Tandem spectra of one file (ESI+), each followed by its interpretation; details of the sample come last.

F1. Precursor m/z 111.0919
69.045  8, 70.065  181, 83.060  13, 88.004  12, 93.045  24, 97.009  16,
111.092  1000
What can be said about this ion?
Ion formula C6H11N2+; adduct and structure open. Estimated probability 1.00. RT = 538 s.
Peaks: m/z 69.045 C3H5N2+; m/z 70.065 C4H8N+; m/z 83.060 C4H7N2+; m/z 111.092 C6H11N2+ precursor

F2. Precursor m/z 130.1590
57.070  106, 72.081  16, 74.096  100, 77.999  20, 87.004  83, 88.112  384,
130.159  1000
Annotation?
Ion formula C8H20N+; adduct and structure open. Class: Organonitrogen compounds. Estimated probability 1.00. RT = 532 s.
Peaks: m/z 57.070 C4H9+; m/z 72.081 C4H10N+; m/z 74.096 C4H12N+; m/z 88.112 C5H14N+; m/z 130.159 C8H20N+ precursor

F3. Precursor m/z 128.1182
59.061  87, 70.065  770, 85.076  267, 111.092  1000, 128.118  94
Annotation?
C6H14N3+; most likely C6H13N3 as [M+H]+. No structure assigned. Estimated probability 0.91. RT = 533 s.
Peaks: m/z 59.061 C2H7N2+; m/z 70.065 C4H8N+; m/z 85.076 C4H9N2+; m/z 111.092 C6H11N2+; m/z 128.118 C6H14N3+ precursor
Candidates for C6H13N3 [M+H]+, with the chance of each: 2-(2-methyl-4,5-dihydroimidazol-1-yl)ethanamine, CC1=NCCN1CCN (23%); (2-methyl-1,4,5,6-tetrahydropyrimidin-6-yl)methanamine, CC1=NCCC(CN)N1 (6%); 2,6-dimethyl-1,4,5,6-tetrahydropyrimidin-4-amine, CC1=NC(N)CC(C)N1 (4%); something else (67%)

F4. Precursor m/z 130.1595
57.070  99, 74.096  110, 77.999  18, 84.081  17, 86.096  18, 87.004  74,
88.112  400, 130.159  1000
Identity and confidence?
Ion formula C8H20N+; adduct and structure open. Class: Organonitrogen compounds. Estimated probability 1.00. RT = 536 s.
Peaks: m/z 57.070 C4H9+; m/z 74.096 C4H12N+; m/z 86.096 C5H12N+; m/z 88.112 C5H14N+; m/z 130.159 C8H20N+ precursor

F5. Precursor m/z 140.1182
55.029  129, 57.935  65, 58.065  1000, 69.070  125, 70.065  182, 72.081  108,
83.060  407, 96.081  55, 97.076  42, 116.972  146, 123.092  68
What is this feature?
C7H14N3+; most likely C7H13N3 as [M+H]+. No structure assigned. Estimated probability 0.95. RT = 534 s.
Peaks: m/z 55.029 C2H3N2+; m/z 58.065 C3H8N+; m/z 69.070 C5H9+; m/z 70.065 C4H8N+; m/z 72.081 C4H10N+; m/z 83.060 C4H7N2+; m/z 96.081 C6H10N+; m/z 97.076 C5H9N2+; m/z 123.092 C7H11N2+
Candidates for C7H13N3 [M+H]+, with the chance of each: Triazabicyclodecene, C1CN=C2NCCCN2C1 (23%); something else (77%)

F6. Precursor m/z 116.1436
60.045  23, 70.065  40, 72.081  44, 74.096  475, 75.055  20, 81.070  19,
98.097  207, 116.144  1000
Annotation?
C7H18N+; most likely C7H17N as [M+H]+. No structure assigned. Estimated probability 0.98. RT = 538 s.
Peaks: m/z 72.081 C4H10N+; m/z 74.096 C4H12N+; m/z 116.144 C7H18N+ precursor
Candidates for C7H17N [M+H]+, with the chance of each: N,N-diethylpropan-2-amine, CCN(CC)C(C)C (10%); CCCN(CC)CC (6%); something else (84%)

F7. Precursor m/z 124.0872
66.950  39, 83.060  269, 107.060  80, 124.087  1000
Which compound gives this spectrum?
Ion formula C6H10N3+; adduct and structure open. Estimated probability 1.00. RT = 538 s.
Peaks: m/z 83.060 C4H7N2+; m/z 107.060 C6H7N2+; m/z 124.087 C6H10N3+ precursor

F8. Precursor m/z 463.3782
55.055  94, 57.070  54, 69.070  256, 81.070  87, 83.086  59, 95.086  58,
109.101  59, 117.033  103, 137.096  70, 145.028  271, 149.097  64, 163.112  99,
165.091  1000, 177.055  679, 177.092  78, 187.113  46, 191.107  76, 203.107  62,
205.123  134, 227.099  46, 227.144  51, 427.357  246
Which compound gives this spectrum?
C29H51O4+; most likely C29H50O4 as [M+H]+. No structure assigned. Class: Prenol lipids. Estimated probability 0.97. RT = 537 s.
Peaks: m/z 55.055 C4H7+; m/z 57.070 C4H9+; m/z 69.070 C5H9+; m/z 81.070 C6H9+; m/z 83.086 C6H11+; m/z 95.086 C7H11+; m/z 109.101 C8H13+; m/z 117.033 C8H5O+; m/z 137.096 C9H13O+; m/z 145.028 C9H5O2+; m/z 149.097 C10H13O+; m/z 163.112 C11H15O+; m/z 165.091 C10H13O2+; m/z 177.055 C10H9O3+; m/z 177.092 C11H13O2+; m/z 187.113 C13H15O+; m/z 191.107 C12H15O2+; m/z 203.107 C13H15O2+; m/z 205.123 C13H17O2+; m/z 227.144 C16H19O+; m/z 427.357 C29H47O2+
Candidates for C29H50O4 [M+H]+, with the chance of each: Cc1c(C)c2c(c(C)c1O)CCC(C)(CCCC(C)CCCC(C)(O)CCCC(C)(C)O)O2 (17%); CC1=C(C)C(=O)C(CCC(C)(O)CCCC(C)CCCC(C)CCCC(C)CO)=C(C)C1=O (5%); Cc1c(C)c2c(c(C)c1O)CCC(C)(CCCC(C)CC(O)CC(C)CCCC(C)(C)O)O2 (5%); something else (73%)

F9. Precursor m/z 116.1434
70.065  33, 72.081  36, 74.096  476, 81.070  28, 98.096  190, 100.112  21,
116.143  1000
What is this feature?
C7H18N+; most likely C7H17N as [M+H]+. No structure assigned. Class: Organonitrogen compounds. Estimated probability 0.99. RT = 534 s.
Peaks: m/z 72.081 C4H10N+; m/z 74.096 C4H12N+; m/z 100.112 C6H14N+; m/z 116.143 C7H18N+ precursor
Candidates for C7H17N [M+H]+, with the chance of each: N,N-diethylpropan-2-amine, CCN(CC)C(C)C (10%); CCCN(CC)CC (6%); something else (84%)

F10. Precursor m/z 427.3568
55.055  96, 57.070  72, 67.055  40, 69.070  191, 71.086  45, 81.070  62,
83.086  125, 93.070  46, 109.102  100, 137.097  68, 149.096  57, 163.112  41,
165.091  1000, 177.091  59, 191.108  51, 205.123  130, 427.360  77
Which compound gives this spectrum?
Ion formula C29H47O2+; adduct and structure open. Class: Prenol lipids. Estimated probability 0.99. RT = 535 s.
Peaks: m/z 55.055 C4H7+; m/z 57.070 C4H9+; m/z 67.055 C5H7+; m/z 69.070 C5H9+; m/z 71.086 C5H11+; m/z 81.070 C6H9+; m/z 83.086 C6H11+; m/z 93.070 C7H9+; m/z 109.102 C8H13+; m/z 137.097 C9H13O+; m/z 149.096 C10H13O+; m/z 163.112 C11H15O+; m/z 165.091 C10H13O2+; m/z 177.091 C11H13O2+; m/z 191.108 C12H15O2+; m/z 205.123 C13H17O2+; m/z 427.360 C29H47O2+ precursor

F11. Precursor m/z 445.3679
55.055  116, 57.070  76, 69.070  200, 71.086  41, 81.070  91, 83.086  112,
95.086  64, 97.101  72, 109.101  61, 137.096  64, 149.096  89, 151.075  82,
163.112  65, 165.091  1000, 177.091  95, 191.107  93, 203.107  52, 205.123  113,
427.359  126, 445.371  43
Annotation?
Ion formula C29H49O3+; adduct and structure open. Class: Prenol lipids. Estimated probability 1.00. RT = 536 s.
Peaks: m/z 55.055 C4H7+; m/z 57.070 C4H9+; m/z 69.070 C5H9+; m/z 71.086 C5H11+; m/z 81.070 C6H9+; m/z 83.086 C6H11+; m/z 95.086 C7H11+; m/z 97.101 C7H13+; m/z 109.101 C8H13+; m/z 137.096 C9H13O+; m/z 149.096 C10H13O+; m/z 151.075 C9H11O2+; m/z 163.112 C11H15O+; m/z 165.091 C10H13O2+; m/z 177.091 C11H13O2+; m/z 191.107 C12H15O2+; m/z 203.107 C13H15O2+; m/z 205.123 C13H17O2+; m/z 427.359 C29H47O2+; m/z 445.371 C29H49O3+ precursor

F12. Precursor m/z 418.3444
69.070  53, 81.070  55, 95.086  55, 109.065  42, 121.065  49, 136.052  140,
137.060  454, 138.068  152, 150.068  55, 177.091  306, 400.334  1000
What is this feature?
Formula only (level 4): C25H43N3O2, [M+H]+. RT = 536 s.
Peaks: m/z 69.070 C5H9+; m/z 81.070 C6H9+; m/z 95.086 C7H11+; m/z 109.065 C7H9O+; m/z 121.065 C8H9O+; m/z 136.052 C6H6N3O+; m/z 137.060 C8H9O2+; m/z 150.068 C7H8N3O+; m/z 177.091 C11H13O2+; m/z 400.334 C25H42N3O+

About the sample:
Organism: Mus musculus
Acquired on: Q Exactive
Study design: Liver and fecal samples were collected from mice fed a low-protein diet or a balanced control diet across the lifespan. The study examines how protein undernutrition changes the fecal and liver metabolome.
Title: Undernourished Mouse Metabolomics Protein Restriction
